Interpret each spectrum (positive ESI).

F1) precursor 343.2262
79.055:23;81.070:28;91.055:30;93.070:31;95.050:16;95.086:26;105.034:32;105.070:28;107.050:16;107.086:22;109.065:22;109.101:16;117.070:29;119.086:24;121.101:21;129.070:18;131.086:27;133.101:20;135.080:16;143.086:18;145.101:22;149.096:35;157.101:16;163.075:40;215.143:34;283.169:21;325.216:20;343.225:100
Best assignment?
Unknown. RT 10.5 min.

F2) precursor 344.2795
76.040:100 <C2H6NO2+>;79.055:4 <C6H7+>;81.070:14 <C6H9+>;83.086:12 <C6H11+>;93.070:6 <C7H9+>;95.086:14 <C7H11+>;97.065:4 <C6H9O+>;97.102:14 <C7H13+>;107.086:7 <C8H11+>;109.102:7 <C8H13+>;111.117:6 <C8H15+>;121.101:17 <C9H13+>;123.117:4 <C9H15+>;135.117:14 <C10H15+>;137.133:3;149.133:7 <C11H17+>;163.148:4;233.226:10 <C17H29+>;251.237:6 <C17H31O+>;280.263:3;326.269:32 <C19H36NO3+>;344.279:3 <precursor>
What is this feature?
Composition C19H38NO4+; not identified further. Likely class: Carboxylic acids and derivatives. RT 10.5 min.

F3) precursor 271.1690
79.055:17 <C6H7+>;81.071:18 <C6H9+>;91.055:19 <C7H7+>;93.070:16 <C7H9+>;95.086:24 <C7H11+>;105.070:23 <C8H9+>;109.065:12 <C7H9O+>;109.102:12 <C8H13+>;117.070:22 <C9H9+>;119.086:17 <C9H11+>;121.101:14 <C9H13+>;129.070:14 <C10H9+>;131.086:15 <C10H11+>;133.101:41 <C10H13+>;143.086:19 <C11H11+>;145.101:16 <C11H13+>;149.060:12 <C9H9O2+>;151.075:23 <C9H11O2+>;155.085:13 <C12H11+>;157.101:18 <C12H13+>;169.101:21 <C13H13+>;171.117:18 <C13H15+>;173.133:14 <C13H17+>;183.117:12 <C14H15+>;211.148:30 <C16H19+>;215.106:12 <C14H15O2+>;253.159:12 <C18H21O+>;271.170:100 <precursor>
Annotation?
Composition C18H23O2+; not identified further. RT 10.6 min.

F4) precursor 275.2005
79.055:14 <C6H7+>;81.071:21 <C6H9+>;91.055:26 <C7H7+>;93.070:23 <C7H9+>;95.086:27 <C7H11+>;105.070:28 <C8H9+>;107.086:18 <C8H11+>;109.101:14 <C8H13+>;117.070:11 <C9H9+>;119.086:33 <C9H11+>;121.101:25 <C9H13+>;123.117:7 <C9H15+>;131.086:19 <C10H11+>;133.101:32 <C10H13+>;135.117:14 <C10H15+>;145.101:19 <C11H13+>;147.117:22 <C11H15+>;157.101:6 <C12H13+>;159.117:16 <C12H15+>;161.133:17 <C12H17+>;173.132:19 <C13H17+>;175.148:13 <C13H19+>;213.164:7 <C16H21+>;215.179:46 <C16H23+>;229.159:8 <C16H21O+>;239.179:14 <C18H23+>;257.190:21 <C18H25O+>;275.201:100 <precursor>
Identity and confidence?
Composition C18H27O2+; not identified further. RT 10.6 min.

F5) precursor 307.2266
81.071:10 <C6H9+>;93.070:7 <C7H9+>;95.050:5 <C6H7O+>;95.086:12 <C7H11+>;97.065:7 <C6H9O+>;105.070:6 <C8H9+>;107.086:8 <C8H11+>;109.065:57 <C7H9O+>;109.102:6 <C8H13+>;119.086:7 <C9H11+>;121.101:8 <C9H13+>;123.081:5 <C8H11O+>;131.086:5 <C10H11+>;133.101:7 <C10H13+>;135.081:4 <C9H11O+>;137.096:4 <C9H13O+>;145.101:7 <C11H13+>;147.117:6 <C11H15+>;149.096:5 <C10H13O+>;159.117:4 <C12H15+>;163.112:4 <C11H15O+>;165.128:27 <C11H17O+>;173.132:6 <C13H17+>;191.143:5 <C13H19O+>;251.164:29 <C15H23O3+>;275.200:6 <C18H27O2+>;289.217:16 <C19H29O2+>;307.227:100 <precursor>
Annotation?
Composition C19H31O3+; not identified further. RT 10.7 min.
Ranked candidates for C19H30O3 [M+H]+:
  9-(3-methyl-5-pentylfuran-2-yl)non-8-enoic acid, CCCCCc1cc(C)c(C=CCCCCCCC(=O)O)o1: 0.17
  something else: 0.83

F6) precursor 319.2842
81.071:3;85.102:24 <C6H13+>;89.060:100;95.086:4;107.071:6 <C4H11O3+>;107.086:3;109.102:4;133.086:19;149.096:10;151.097:36 <C6H15O4+>;163.111:6;301.218:4
Best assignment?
Formula C18H38O4, ion [M+H]+. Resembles Triethylene Glycol Monododecyl Ether (C(COCCCCCCCCCCCC)OCCOCCO) but not peak for peak; possibly an isomer. Branching and double-bond position are not determined by this spectrum. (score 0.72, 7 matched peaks). RT 10.8 min.

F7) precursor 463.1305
91.058:17 <C4H11S+>;149.045:10;167.055:16;223.064:59;225.043:58;227.022:15;268.979:4;281.051:13 <C16H11NO2S+•>;283.030:12 <C15H9NO3S+•>;285.010:13;297.082:5 <C20H10FN2+>;299.062:100 <C16H13NO3S+•>;355.070:16 <C19H10F3N2O2+>;359.028:4
Best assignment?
C23H25F3N2O5S, [M+H-2H2O]+, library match (level 2). SMILES C1(C(=O)O)Cc2cccc(S(=O)(=O)N3C(C)CN(c4ccc(OC(F)(F)F)cc4)CC3C)c2C1 Isomers are not excluded. RT 10.8 min.

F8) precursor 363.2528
81.070:13 <C6H9+>;83.086:5 <C6H11+>;85.065:5 <C5H9O+>;89.060:13;93.070:8 <C7H9+>;95.086:12 <C7H11+>;105.070:5 <C8H9+>;107.086:9 <C8H11+>;109.065:5 <C7H9O+>;109.102:7 <C8H13+>;119.086:5 <C9H11+>;121.102:7 <C9H13+>;133.102:5 <C10H13+>;135.081:6 <C9H11O+>;135.117:7 <C10H15+>;149.096:11 <C10H13O+>;163.076:24 <C10H11O2+>;163.148:6 <C12H19+>;173.132:5 <C13H17+>;175.112:14 <C12H15O+>;191.107:17 <C12H15O2+>;245.174:5 <C13H25O4+>;251.047:27;261.185:100 <C17H25O2+>;289.216:73 <C19H29O2+>;317.249:8 <C21H33O2+>;345.243:46 <C22H33O3+>;363.250:8 <precursor>
Which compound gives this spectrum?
Composition C22H35O4+; not identified further. RT 10.9 min.

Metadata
Source given for the study: environmental samples
Mass spectrometer: Q Exactive
Method: positive mode
Extract: PPL solid-phase extraction
Material: seawater dissolved organic matter
Study: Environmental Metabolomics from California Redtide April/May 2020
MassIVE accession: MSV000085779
